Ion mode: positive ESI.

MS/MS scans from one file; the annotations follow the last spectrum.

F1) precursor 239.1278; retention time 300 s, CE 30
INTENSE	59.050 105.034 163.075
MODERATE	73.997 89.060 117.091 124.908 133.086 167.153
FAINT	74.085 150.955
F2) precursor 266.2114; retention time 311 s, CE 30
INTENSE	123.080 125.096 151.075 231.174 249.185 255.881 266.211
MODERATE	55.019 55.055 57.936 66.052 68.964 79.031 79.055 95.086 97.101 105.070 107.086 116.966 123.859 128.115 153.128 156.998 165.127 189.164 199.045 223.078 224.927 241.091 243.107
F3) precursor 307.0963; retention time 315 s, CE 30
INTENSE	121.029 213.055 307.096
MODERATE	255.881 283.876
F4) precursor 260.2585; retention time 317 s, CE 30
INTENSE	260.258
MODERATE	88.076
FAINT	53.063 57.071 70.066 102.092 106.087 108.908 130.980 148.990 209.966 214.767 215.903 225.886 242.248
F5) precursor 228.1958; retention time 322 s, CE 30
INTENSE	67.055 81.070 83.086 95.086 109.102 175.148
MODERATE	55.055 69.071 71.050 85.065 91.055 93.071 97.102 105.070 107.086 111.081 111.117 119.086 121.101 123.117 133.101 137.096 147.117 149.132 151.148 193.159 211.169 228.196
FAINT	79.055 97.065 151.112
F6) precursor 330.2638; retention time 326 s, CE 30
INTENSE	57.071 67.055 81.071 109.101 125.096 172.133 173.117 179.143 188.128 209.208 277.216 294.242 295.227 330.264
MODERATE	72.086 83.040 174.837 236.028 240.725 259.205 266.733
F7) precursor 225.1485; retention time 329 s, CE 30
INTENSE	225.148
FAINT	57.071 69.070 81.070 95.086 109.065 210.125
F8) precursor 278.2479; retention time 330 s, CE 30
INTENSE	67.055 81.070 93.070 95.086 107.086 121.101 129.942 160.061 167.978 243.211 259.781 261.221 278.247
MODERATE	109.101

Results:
F1 (239.1278): Ion C13H19O4+, likely [M+H]+ of C13H18O4; structure open.
Peaks: m/z 59.050 C3H7O+ | m/z 89.060 C4H9O2+ | m/z 105.034 C7H5O+ | m/z 117.091 C6H13O2+ | m/z 133.086 C6H13O3+ | m/z 163.075 C10H11O2+ (loss of C3H8O2)
Structure candidates for C13H18O4 [M+H]+, most likely first: 14% 2-[2-(2-methoxyethoxy)ethoxy]-1-phenylethanone, COCCOCCOCC(=O)c1ccccc1 | 9% 1-(2-hydroxypropoxy)propan-2-yl benzoate, CC(O)COCC(C)OC(=O)c1ccccc1 | 77% none of these
F2 (266.2114): The ion is C16H28NO2+. Estimated probability 0.96.
Peaks: m/z 55.019 C3H3O+ | m/z 55.055 C4H7+ | m/z 79.055 C6H7+ | m/z 95.086 C7H11+ | m/z 97.101 C7H13+ | m/z 105.070 C8H9+ | m/z 107.086 C8H11+ | m/z 123.080 C8H11O+ | m/z 125.096 C8H13O+ | m/z 151.075 C9H11O2+ | m/z 153.128 C10H17O+ | m/z 165.127 C11H17O+ | m/z 189.164 C14H21+ (loss of C2H7NO2) | m/z 231.174 C16H23O+ (loss of H2O + NH3) | m/z 249.185 C16H25O2+ (loss of NH3) | m/z 266.211 C16H28NO2+ precursor
F3 (307.0963): Ion C19H15O4+, likely [M+H]+ of C19H14O4; structure open.
Peaks: m/z 121.029 C7H5O2+ | m/z 213.055 C13H9O3+ (loss of C6H6O) | m/z 307.096 C19H15O4+ precursor
Structure candidates for C19H14O4 [M+H]+, most likely first: 11% O=C(c1ccc(O)cc1)c1ccc(O)cc1-c1ccc(O)cc1 | 4% [4-(4-hydroxyphenoxy)phenyl]-(4-hydroxyphenyl)methanone, O=C(c1ccc(O)cc1)c1ccc(Oc2ccc(O)cc2)cc1 | 3% O=C(c1ccc(O)cc1)c1ccc(O)c(-c2ccc(O)cc2)c1 | 82% none of these
F4 (260.2585): The ion is C15H34NO2+. Estimated probability 1.00.
Peaks: m/z 57.071 C4H9+ | m/z 242.248 C15H32NO+ (loss of H2O) | m/z 260.258 C15H34NO2+ precursor
F5 (228.1958): The ion is C13H26NO2+. Likely class: Fatty Acyls. Estimated probability 1.00.
Peaks: m/z 55.055 C4H7+ | m/z 67.055 C5H7+ | m/z 69.071 C5H9+ | m/z 71.050 C4H7O+ | m/z 79.055 C6H7+ | m/z 81.070 C6H9+ | m/z 83.086 C6H11+ | m/z 85.065 C5H9O+ | m/z 91.055 C7H7+ | m/z 93.071 C7H9+ | m/z 95.086 C7H11+ | m/z 97.065 C6H9O+ | m/z 97.102 C7H13+ | m/z 105.070 C8H9+ | m/z 107.086 C8H11+ | m/z 109.102 C8H13+ | m/z 111.081 C7H11O+ | m/z 111.117 C8H15+ | m/z 119.086 C9H11+ | m/z 121.101 C9H13+ | m/z 123.117 C9H15+ | m/z 133.101 C10H13+ (loss of C3H13NO2) | m/z 147.117 C11H15+ (loss of C2H11NO2) | m/z 149.132 C11H17+ (loss of C2H9NO2) | m/z 151.112 C10H15O+ (loss of C3H11NO) | m/z 151.148 C11H19+ (loss of C2H7NO2) | m/z 175.148 C13H19+ (loss of 2 H2O + NH3) | m/z 193.159 C13H21O+ (loss of H2O + NH3) | m/z 228.196 C13H26NO2+ precursor
F6 (330.2638): The ion is C18H36NO4+. Estimated probability 0.93.
Peaks: m/z 57.071 C4H9+ | m/z 67.055 C5H7+ | m/z 81.071 C6H9+ | m/z 109.101 C8H13+ | m/z 125.096 C8H13O+ | m/z 172.133 C9H18NO2+ | m/z 173.117 C9H17O3+ | m/z 179.143 C12H19O+ | m/z 188.128 C9H18NO3+ | m/z 277.216 C18H29O2+ (loss of 2 H2O + NH3) | m/z 295.227 C18H31O3+ (loss of H2O + NH3) | m/z 330.264 C18H36NO4+ precursor
F7 (225.1485): Ion C13H21O3+, likely [M+H]+ of C13H20O3; structure open.
Peaks: m/z 57.071 C4H9+ | m/z 69.070 C5H9+ | m/z 81.070 C6H9+ | m/z 95.086 C7H11+ | m/z 109.065 C7H9O+ | m/z 210.125 C12H18O3+• | m/z 225.148 C13H21O3+ precursor
F8 (278.2479): The ion is C18H32NO+.
Peaks: m/z 67.055 C5H7+ | m/z 81.070 C6H9+ | m/z 93.070 C7H9+ | m/z 95.086 C7H11+ | m/z 107.086 C8H11+ | m/z 109.101 C8H13+ | m/z 121.101 C9H13+ | m/z 243.211 C18H27+ (loss of H2O + NH3) | m/z 278.247 C18H32NO+ precursor
